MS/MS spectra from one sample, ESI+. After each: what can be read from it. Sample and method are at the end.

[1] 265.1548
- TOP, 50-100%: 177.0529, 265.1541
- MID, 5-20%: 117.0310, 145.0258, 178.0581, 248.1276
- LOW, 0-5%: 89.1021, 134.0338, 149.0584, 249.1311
Main product ions: 248.1276 C14H18NO3+, 177.0529 C10H9O3+, 149.0584 C9H9O2+. Feruloylputrescine, C14H20N2O3, [M+H]+, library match (level 2). SMILES COc1cc(C=CC(=O)NCCCCN)ccc1O. Retention 90 s.

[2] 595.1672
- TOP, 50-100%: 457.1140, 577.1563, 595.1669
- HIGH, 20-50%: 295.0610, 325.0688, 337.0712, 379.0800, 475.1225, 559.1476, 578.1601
Level 2: Vicenin 2 | C27H30O15 | [M+H]+ | O=c1cc(-c2ccc(O)cc2)oc2c(C3OC(CO)C(O)C(O)C3O)c(O)c(C3OC(CO)C(O)C(O)C3O)c(O)c12. Retention 110 s.

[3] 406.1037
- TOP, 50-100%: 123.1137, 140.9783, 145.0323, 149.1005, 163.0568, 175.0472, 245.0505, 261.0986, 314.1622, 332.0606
Formula only (level 4): C16H18F3N3O4S, [M+H]+. Retention 133 s.

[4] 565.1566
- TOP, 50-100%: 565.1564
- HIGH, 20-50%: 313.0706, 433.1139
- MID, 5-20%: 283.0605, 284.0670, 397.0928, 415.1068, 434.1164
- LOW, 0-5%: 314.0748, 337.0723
Assigned ions: 433.1139 C21H21O10+, 415.1068 C14H23O14+, 313.0706 C17H13O6+, 283.0605 C16H11O5+. The ion is C26H29O14+. Confidence 1.00. Retention 138 s.

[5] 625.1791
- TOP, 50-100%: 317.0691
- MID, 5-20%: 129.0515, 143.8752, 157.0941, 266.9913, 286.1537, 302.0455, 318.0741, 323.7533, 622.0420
The ion is C28H33O16+. Likely class: Flavonoids. Confidence 0.94. Retention 161 s.

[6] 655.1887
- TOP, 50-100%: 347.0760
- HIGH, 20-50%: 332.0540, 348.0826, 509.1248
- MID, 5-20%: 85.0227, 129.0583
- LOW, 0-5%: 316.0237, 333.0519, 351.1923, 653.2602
Fragments: 509.1248 C23H25O13+, 347.0760 C17H15O8+. The ion is C29H35O17+. Likely class: Flavonoids. Confidence 1.00. Retention 163 s.

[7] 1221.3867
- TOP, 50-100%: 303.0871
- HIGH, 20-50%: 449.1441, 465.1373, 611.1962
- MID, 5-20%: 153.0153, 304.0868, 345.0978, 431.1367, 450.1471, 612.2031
The ion is C56H69O30+. Likely class: Flavonoids. Confidence 1.00. Retention 167 s.
Possible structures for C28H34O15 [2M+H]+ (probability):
  Hesperidin, COc1ccc(C2CC(=O)c3c(O)cc(OC4OC(COC5OC(C)C(O)C(O)C5O)C(O)C(O)C4O)cc3O2)cc1O: 0.30
  Neohesperidin, COc1ccc(C2CC(=O)c3c(O)cc(OC4OC(CO)C(O)C(O)C4OC4OC(C)C(O)C(O)C4O)cc3O2)cc1O: 0.15
  Clematin, COc1cc(C2CC(=O)c3c(O)cc(OC4OC(COC5OC(C)C(O)C(O)C5O)C(O)C(O)C4O)cc3O2)ccc1O: 0.04
  none of these: 0.51

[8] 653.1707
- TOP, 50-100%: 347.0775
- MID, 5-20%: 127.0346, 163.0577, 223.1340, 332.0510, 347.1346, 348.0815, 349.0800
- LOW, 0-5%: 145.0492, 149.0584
Main product ions: 347.1346 C15H23O9+, 223.1340 C13H19O3+. Likely formula C29H32O17 ([M+H]+, ion C29H33O17+). Confidence 0.92. Retention 178 s.
Possible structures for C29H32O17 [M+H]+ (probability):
  COc1cc(-c2oc3c(OC)c(O)cc(O)c3c(=O)c2OC2OC(COC(=O)CC(C)(O)CC(=O)O)C(O)C(O)C2O)ccc1O: 0.29
  COc1cc(-c2oc3cc(O)c(OC)c(O)c3c(=O)c2OC2OC(COC(=O)CC(C)(O)CC(=O)O)C(O)C(O)C2O)ccc1O (in silico): 0.07
  none of these: 0.64

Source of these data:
Species: Citrus sinensis
MS platform: maXis 4G
Run details: material: leaf; extract: ethanol (100%)
Study: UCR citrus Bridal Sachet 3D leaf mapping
